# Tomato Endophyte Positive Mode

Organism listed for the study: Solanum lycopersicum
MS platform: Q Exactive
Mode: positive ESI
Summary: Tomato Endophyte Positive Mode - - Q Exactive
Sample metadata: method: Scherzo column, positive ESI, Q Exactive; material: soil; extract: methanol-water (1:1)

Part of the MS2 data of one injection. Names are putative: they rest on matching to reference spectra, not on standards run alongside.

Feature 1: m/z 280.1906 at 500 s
1) 70.0655/54 = C4H8N+
2) 79.0545/50 = C6H7+
3) 81.0701/51 = C6H9+
4) 91.0544/89 = C7H7+
5) 93.0701/76 = C7H9+
6) 95.0857/35 = C7H11+
7) 101.0962/99 = C6H13O+
8) 105.0701/40 = C8H9+
9) 107.0493/45 = C7H7O+
10) 107.0857/34 = C8H11+
11) 108.0810/40 = C7H10N+
12) 109.0650/58 = C7H9O+
13) 117.0700/102 = C9H9+
14) 119.0493/130 = C8H7O+
15) 120.0810/42 = C8H10N+
16) 121.0650/52 = C8H9O+
17) 123.0806/36 = C8H11O+
18) 131.0857/50 = C10H11+
19) 133.0648/48 = C9H9O+
20) 135.0805/40 = C9H11O+
21) 145.0649/35 = C10H9O+
22) 163.0394/34
23) 163.0758/35 = C10H11O2+
24) 164.0708/132 = C9H10NO2+
25) 180.1021/52 = C10H14NO2+
26) 227.1437/43 = C16H19O+ (loss of 2 H2O + NH3)
27) 232.1696/68 = C15H22NO+ (loss of CH4O2)
28) 233.1539/56 = C15H21O2+ (loss of CH5NO)
29) 234.1491/68 = C14H20NO2+ (loss of C2H6O)
30) 237.1489/89 = C14H21O3+ (loss of C2H5N)
31) 245.1542/84 = C16H21O2+ (loss of H2O + NH3)
32) 250.1804/594 = C15H24NO2+ (loss of CH2O)
33) 251.1644/253 = C15H23O3+ (loss of CH3N)
34) 262.1802/61 = C16H24NO2+ (loss of H2O)
35) 263.1644/251 = C16H23O3+ (loss of NH3)
36) 280.1906/1000 = precursor
-> Composition C16H26NO3+; not identified further.

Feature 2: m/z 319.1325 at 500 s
1) 81.0701/80 = C6H9+
2) 86.0061/111 = C3H4NS+
3) 93.0700/47 = C7H9+
4) 95.0857/70 = C7H11+
5) 98.0966/105 = C6H12N+
6) 113.0421/81 = C6H9S+
7) 116.0167/43 = C4H6NOS+
8) 123.0805/71 = C8H11O+
9) 129.0735/160 = C7H13S+
10) 130.0502/53 = C5H8NO3+
11) 156.0845/709 = C8H14NS+
12) 156.1022/132 = C8H14NO2+
13) 189.0331/60 = C6H9N2O3S+
14) 198.0952/191 = C10H16NOS+
15) 216.0700/53 = C9H14NO3S+
16) 216.1058/1000 = C10H18NO2S+
17) 259.1113/926 = C11H19N2O3S+ (loss of C2H4O2)
18) 272.1161/57
19) 273.1234/49
20) 287.1395/56
21) 301.1188/124
22) 319.1324/767 = precursor
-> Likely formula C13H22N2O5S ([M+H]+, ion C13H23N2O5S+). Class: Carboxylic acids and derivatives.

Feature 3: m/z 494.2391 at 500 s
1) 91.0545/48 = C7H7+
2) 93.0337/115 = C6H5O+
3) 106.0415/166 = C7H6O+•
4) 121.0650/219 = C8H9O+
5) 125.0599/76 = C7H9O2+
6) 149.0600/434 = C9H9O2+
7) 153.0913/137 = C9H13O2+
8) 177.0549/288 = C10H9O3+
9) 181.0862/291 = C10H13O3+
10) 191.0703/45 = C11H11O3+
11) 192.0782/41
12) 209.0813/1000 = C11H13O4+
-> Likely formula C25H32O9 ([M+NH4]+, ion C25H36NO9+).
Candidates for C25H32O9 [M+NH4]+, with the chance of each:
- COc1cc(C(OC(C)=O)C(C)Oc2c(OC)cc(C=CCO)cc2OC)cc(OC)c1OC, p=0.12
- other, p=0.88

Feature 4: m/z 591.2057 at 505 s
1) 89.0600/11
2) 95.0106/21
3) 113.0212/25 = C3H6NaO3+
4) 121.0649/10 = C8H9O+
5) 149.0600/14 = C9H9O2+
6) 185.0424/38 = C6H10NaO5+
7) 201.0372/56 = C6H10NaO6+
8) 202.0605/14
9) 203.0529/224 = C6H12NaO6+
10) 217.0475/20
11) 232.0711/218 = C11H13NaO4+•
12) 233.0791/37
13) 299.0545/20
14) 327.0503/15
15) 381.1317/51 = C20H22NaO6+
16) 591.2062/1000 = precursor
-> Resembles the [M+Na]+ spectrum of a known compound (COc1ccc(C(OC2OC(CO)C(O)C(O)C2O)C(CO)Oc2ccc(C=CCO)cc2OC)cc1O, m/z 561.1942); the precursor differs by +CH2O. Formula C27H36O13, [M+Na]+. Treat the relationship as a lead only.

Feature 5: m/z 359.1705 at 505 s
1) 85.0286/72 = C4H5O2+
2) 107.0857/271 = C8H11+
3) 121.1014/48 = C9H13+
4) 133.1014/127 = C10H13+
5) 151.1121/82 = C10H15O+
6) 161.0966/47 = C11H13O+
7) 167.1070/156 = C10H15O2+
8) 179.1070/175 = C11H15O2+
9) 197.1176/1000 = C11H17O3+
-> Likely formula C17H26O8 ([M+H]+, ion C17H27O8+).

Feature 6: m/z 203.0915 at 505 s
1) 83.0494/557 = C5H7O+
2) 87.0080/49 = C3H3O3+
3) 101.0600/169 = C5H9O2+
4) 105.0701/48 = C8H9+ (loss of CH6O5)
5) 111.0442/1000 = C6H7O2+ (loss of C3H8O3)
6) 115.0392/76 = C5H7O3+ (loss of C4H8O2)
7) 117.0702/44
8) 129.0548/589 = C6H9O3+ (loss of C3H6O2)
9) 131.0857/112
10) 144.0572/74
11) 145.0648/49
12) 157.0500/511 = C7H9O4+ (loss of C2H6O)
13) 157.0649/89
14) 157.0862/148 = C8H13O3+ (loss of CH2O2)
15) 159.0809/129
16) 175.0756/47
17) 185.0604/46
-> Likely formula C9H14O5 ([M+H]+, ion C9H15O5+).

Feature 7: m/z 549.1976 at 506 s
1) 84.0812/86
2) 85.0286/363 = C4H5O2+
3) 97.0286/168 = C5H5O2+
4) 127.0393/122 = C6H7O3+
5) 136.0760/250
6) 137.0600/538 = C8H9O2+
7) 167.0708/192 = C9H11O3+
8) 172.0393/90
9) 181.0500/128 = C9H9O4+
10) 204.0658/242
11) 219.0816/127 = C16H11O+
12) 234.0690/162
13) 235.0756/92 = C16H11O2+
14) 247.0760/196 = C17H11O2+
15) 248.0838/98
16) 249.0915/281 = C17H13O2+
17) 261.0910/113 = C18H13O2+
18) 263.0720/112
19) 264.0784/172 = C17H12O3+•
20) 277.0862/295 = C18H13O3+
21) 279.0659/113 = C17H11O4+
22) 279.1020/257 = C18H15O3+
23) 307.0965/358 = C19H15O4+
24) 309.1129/197 = C19H17O4+
25) 311.0913/145 = C18H15O5+
26) 311.1287/90 = C19H19O4+
27) 321.1122/387 = C20H17O4+
28) 324.1013/105
29) 339.1237/541 = C20H19O5+
30) 351.1243/143 = C21H19O5+
31) 353.1381/86 = C21H21O5+
32) 357.1339/302 = C20H21O6+
33) 369.1343/1000 = C21H21O6+
34) 371.1497/339 = C21H23O6+
35) 387.1498/288
36) 549.1907/283
-> Composition C27H33O12+; not identified further.

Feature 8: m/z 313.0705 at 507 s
1) 81.0337/6 = C5H5O+
2) 85.0287/6 = C4H5O2+
3) 109.0285/6 = C6H5O2+
4) 119.0491/9 = C8H7O+
5) 121.0286/27 = C7H5O2+
6) 145.0285/10 = C9H5O2+
7) 149.0234/11 = C8H5O3+
8) 151.0392/19 = C8H7O3+
9) 167.0341/42 = C8H7O4+
10) 177.0183/9 = C9H5O4+
11) 181.0976/10
12) 183.1130/6
13) 195.0291/32 = C9H7O5+
14) 211.1081/7
15) 212.1155/10
16) 229.0497/10 = C13H9O4+ (loss of C4H4O2)
17) 239.0704/13 = C15H11O3+ (loss of C2H2O3)
18) 255.0648/6 = C15H11O4+ (loss of C2H2O2)
19) 256.0725/9
20) 267.0652/115 = C16H11O4+ (loss of CH2O2)
21) 270.0524/33 = C15H10O5+•
22) 283.0601/51 = C16H11O5+ (loss of CH2O)
23) 284.0678/113 = C16H12O5+•
24) 285.0753/9 = C16H13O5+ (loss of CO)
25) 295.0597/76 = C17H11O5+ (loss of H2O)
26) 313.0701/1000 = precursor
-> Composition C17H13O6+; not identified further. Class: Flavonoids.

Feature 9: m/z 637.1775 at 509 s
1) 71.0496/53
2) 83.0494/197
3) 85.0287/74 = C4H5O2+
4) 111.0442/173 = C6H7O2+
5) 129.0548/339
6) 189.0760/72
7) 283.0605/58 = C16H11O5+
8) 287.0551/70 = C15H11O6+
9) 297.0758/49 = C17H13O5+
10) 299.0549/952 = C16H11O6+
11) 311.0557/106 = C17H11O6+
12) 325.0707/171 = C18H13O6+
13) 329.0659/1000 = C17H13O7+
14) 339.0872/133 = C19H15O6+
15) 353.0663/496 = C19H13O7+
16) 365.0665/106 = C20H13O7+
17) 377.0661/109
18) 383.0770/270 = C20H15O8+
19) 395.0768/200 = C21H15O8+
20) 413.0876/193 = C21H17O9+
21) 431.0982/307 = C21H19O10+
22) 449.1087/296 = C21H21O11+
-> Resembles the [M+H]+ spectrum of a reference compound (O=c1cc(-c2ccc(O)c(O)c2)oc2c(C3OC(CO)C(O)C(O)C3OC3OC(CO)C(O)C(O)C3O)c(O)cc(O)c12, m/z 611.1607); the precursor differs by +C2H2. That gives C29H32O16 ([M+H]+). The link is tentative.

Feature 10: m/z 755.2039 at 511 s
1) 71.0495/157 = C4H7O+
2) 81.0337/42 = C5H5O+
3) 85.0286/237 = C4H5O2+
4) 97.0286/144 = C5H5O2+
5) 109.0286/64 = C6H5O2+
6) 127.0392/144 = C6H7O3+
7) 283.0605/64 = C16H11O5+
8) 287.0549/67 = C15H11O6+
9) 299.0549/536 = C16H11O6+
10) 300.0621/52
11) 311.0548/205 = C17H11O6+
12) 313.0340/108 = C16H9O7+
13) 313.0707/91 = C17H13O6+
14) 315.0498/484 = C16H11O7+
15) 323.0552/69 = C18H11O6+
16) 327.0502/120 = C17H11O7+
17) 329.0659/1000 = C17H13O7+
18) 337.0706/62 = C19H13O6+
19) 339.0506/177 = C18H11O7+
20) 341.0668/83 = C18H13O7+
21) 357.0615/63 = C18H13O8+
22) 365.0661/53 = C20H13O7+
23) 369.0610/83 = C19H13O8+
24) 383.0768/50 = C20H15O8+
25) 385.0560/85 = C19H13O9+
26) 393.0614/81 = C21H13O8+
27) 411.0720/235 = C21H15O9+
28) 429.0826/759 = C21H17O10+
29) 555.1130/53
30) 573.1238/81 = C27H25O14+
31) 591.1357/221 = C27H27O15+
32) 609.1461/187 = C27H29O16+
-> Likely formula C33H38O20 ([M+H]+, ion C33H39O20+). Class: Flavonoids.

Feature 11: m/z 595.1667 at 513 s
1) 71.0495/246 = C4H7O+
2) 85.0286/344 = C4H5O2+
3) 129.0547/71 = C6H9O3+
4) 163.0393/72
5) 271.0603/44 = C15H11O5+
6) 283.0602/146 = C16H11O5+
7) 287.0549/583 = C15H11O6+
8) 295.0605/74 = C17H11O5+
9) 297.0753/62 = C17H13O5+
10) 299.0547/977 = C16H11O6+
11) 300.0608/51
12) 307.0588/55
13) 311.0558/101 = C17H11O6+
14) 313.0341/85 = C16H9O7+
15) 313.0695/419
16) 323.0548/57 = C18H11O6+
17) 325.0707/287 = C18H13O6+
18) 329.0658/834 = C17H13O7+
19) 337.0707/172 = C19H13O6+
20) 339.0876/108 = C19H15O6+
21) 349.0724/52
22) 351.0871/197 = C20H15O6+
23) 353.0662/716 = C19H13O7+
24) 365.0653/79
25) 367.0803/61
26) 377.0652/77
27) 379.0819/1000
28) 383.0768/249 = C20H15O8+
29) 395.0771/187
30) 397.0926/546 = C21H17O8+
31) 413.0875/203 = C21H17O9+
32) 415.1028/245 = C21H19O9+
33) 431.0984/295 = C21H19O10+
34) 433.1121/40 = C21H21O10+
35) 449.1084/322 = C21H21O11+
-> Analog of isovitexin 2''-O-rhamnoside (CC1OC(OC2C(c3c(O)cc4oc(-c5ccc(O)cc5)cc(=O)c4c3O)OC(CO)C(O)C2O)C(O)C(O)C1O); mass difference +15.9949, +O. Likely C27H30O15, observed as [M+H]+. The link is tentative.

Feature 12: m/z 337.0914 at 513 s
1) 95.0493/88 = C6H7O+
2) 117.0336/43 = C8H5O+
3) 135.0442/107 = C8H7O2+
4) 145.0287/116 = C9H5O2+
5) 163.0393/1000 = C9H7O3+
6) 337.0956/324 = precursor
-> Likely formula C16H16O8 ([M+H]+, ion C16H17O8+).
Candidates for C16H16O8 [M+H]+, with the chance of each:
- Dactylifric acid, O=C(C=Cc1ccc(O)c(O)c1)OC1C=C(C(=O)O)CC(O)C1O, p=0.14
- 3-Caffeoylquinic acid lactone, O=C(C=Cc1ccc(O)c(O)c1)OC1CC2(O)CC(OC2=O)C1O, p=0.09
- 4-o-caffeoylshikimic acid, O=C(C=Cc1ccc(O)c(O)c1)OC1C(O)C=C(C(=O)O)CC1O, p=0.07
- O=C(C=Cc1ccc(O)c(O)c1)OC12CC(O)C(O)C(C1)OC2=O, p=0.05
- other, p=0.65

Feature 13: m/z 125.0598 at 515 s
1) 79.0545/309 = C6H7+ (loss of CH2O2)
2) 81.0338/185 = C5H5O+ (loss of C2H4O)
3) 83.0494/1000 = C5H7O+ (loss of C2H2O)
4) 95.0493/81 = C6H7O+ (loss of CH2O)
5) 97.0649/668 = C6H9O+ (loss of CO)
6) 107.0493/40 = C7H7O+ (loss of H2O)
7) 125.0599/148 = precursor
-> Composition C7H9O2+; not identified further.

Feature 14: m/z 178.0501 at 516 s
1) 95.0493/164 = C6H7O+ (loss of C3HNO2)
2) 122.0602/151 = C7H8NO+ (loss of C2O2)
3) 135.0317/151 = C7H5NO2+•
4) 141.0548/41
5) 150.0553/1000 = C8H8NO2+ (loss of CO)
6) 178.0501/304 = precursor
-> Likely formula C9H7NO3 ([M+H]+, ion C9H8NO3+).
Candidates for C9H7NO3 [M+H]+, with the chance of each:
- 5-Methoxyisatin, COc1ccc2c(c1)C(=O)C(=O)N2, p=0.18
- other, p=0.82

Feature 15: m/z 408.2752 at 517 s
1) 106.0652/7 = C7H8N+
2) 118.0654/11 = C8H8N+
3) 132.0813/6 = C9H10N+
4) 146.0964/9 = C10H12N+
5) 160.1123/11 = C11H14N+
6) 162.0918/28 = C10H12NO+
7) 176.1070/23 = C11H14NO+
8) 190.1230/58 = C12H16NO+
9) 204.1392/8 = C13H18NO+
10) 244.2061/18 = C17H26N+
11) 272.2010/116 = C18H26NO+
12) 290.2102/8
13) 316.1569/9
14) 334.2380/143 = C20H32NO3+ (loss of C3H6O2)
15) 390.1920/6
16) 408.2755/1000 = precursor
-> Composition C23H38NO5+; not identified further.

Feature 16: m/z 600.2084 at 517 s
1) 91.0543/59 = C7H7+
2) 93.0337/98 = C6H5O+
3) 93.0700/41 = C7H9+
4) 106.0415/128 = C7H6O+•
5) 121.0650/192 = C8H9O+
6) 125.0600/62 = C7H9O2+
7) 131.0494/63 = C9H7O+
8) 132.0573/43
9) 149.0600/420 = C9H9O2+
10) 151.0757/41 = C9H11O2+
11) 153.0185/289 = C7H5O4+
12) 153.0912/114 = C9H13O2+
13) 154.0627/47
14) 163.0393/44 = C9H7O3+
15) 167.0706/272 = C9H11O3+
16) 177.0549/324 = C10H9O3+
17) 179.0706/65 = C10H11O3+
18) 180.0782/70
19) 181.0862/261 = C10H13O3+
20) 182.0940/178 = C10H14O3+•
21) 191.0705/139 = C11H11O3+
22) 192.0784/209 = C11H12O3+•
23) 209.0812/1000 = C11H13O4+
24) 210.0890/347 = C11H14O4+•
25) 213.0549/56 = C13H9O3+
26) 241.0499/253 = C14H9O4+
27) 269.0446/48 = C15H9O5+
28) 273.0757/73 = C15H13O5+
29) 286.0473/82
30) 301.0704/73 = C16H13O6+
31) 329.0658/556 = C17H13O7+
32) 331.0814/115 = C17H15O7+
-> Likely formula C30H30O12 ([M+NH4]+, ion C30H34NO12+).
Candidates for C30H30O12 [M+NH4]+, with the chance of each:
- COc1cc(C(OC)C(COC(C)=O)Oc2c(OC)cc(-c3cc(=O)c4c(O)cc(O)cc4o3)cc2OC)ccc1O, p=0.11
- other, p=0.89

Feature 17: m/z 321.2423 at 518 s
1) 79.0546/302 = C6H7+
2) 81.0702/937 = C6H9+
3) 83.0494/183
4) 91.0544/174 = C7H7+
5) 93.0700/851 = C7H9+
6) 95.0494/369
7) 95.0857/1000 = C7H11+
8) 97.0649/154 = C6H9O+
9) 105.0700/357 = C8H9+
10) 107.0856/538 = C8H11+
11) 109.0651/210 = C7H9O+
12) 109.1014/550 = C8H13+
13) 111.0807/143
14) 119.0858/346 = C9H11+
15) 121.0650/204 = C8H9O+
16) 121.1013/764 = C9H13+
17) 123.1169/653 = C9H15+
18) 125.0962/140
19) 131.0857/192 = C10H11+
20) 133.1013/282 = C10H13+
21) 135.1170/328 = C10H15+
22) 137.0963/266 = C9H13O+
23) 137.1326/207
24) 139.1119/239 = C9H15O+
25) 145.1013/297 = C11H13+
26) 147.1170/252 = C11H15+
27) 149.0961/133 = C10H13O+
28) 159.1173/205 = C12H15+
29) 163.1118/145 = C11H15O+
30) 164.0710/259
31) 167.1071/210
32) 173.1326/132 = C13H17+
33) 182.0815/153
34) 199.1485/180
35) 275.0916/193
36) 303.2319/358 = C20H31O2+ (loss of H2O)
-> Level 3: C20H32O3 | [M+H]+ | 6-Oxocativic acid or isomer | CC1=CC(=O)C2C(C)(C)CCCC2(C)C1CCC(C)CC(=O)O Alternative with the same formula: CC1=C(CCC(C)CC(=O)O)C2(C)CCCC(C)(C)C2C(=O)C1.

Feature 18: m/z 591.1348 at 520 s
1) 71.0495/108 = C4H7O+
2) 85.0286/116 = C4H5O2+
3) 299.0548/1000 = C16H11O6+
4) 313.0695/68
5) 325.0713/47 = C18H13O6+
6) 327.0503/648 = C17H11O7+
7) 373.0560/143 = C18H13O9+
8) 427.0667/280 = C21H15O10+
9) 445.0770/55 = C21H17O11+
-> Likely formula C27H26O15 ([M+H]+, ion C27H27O15+).
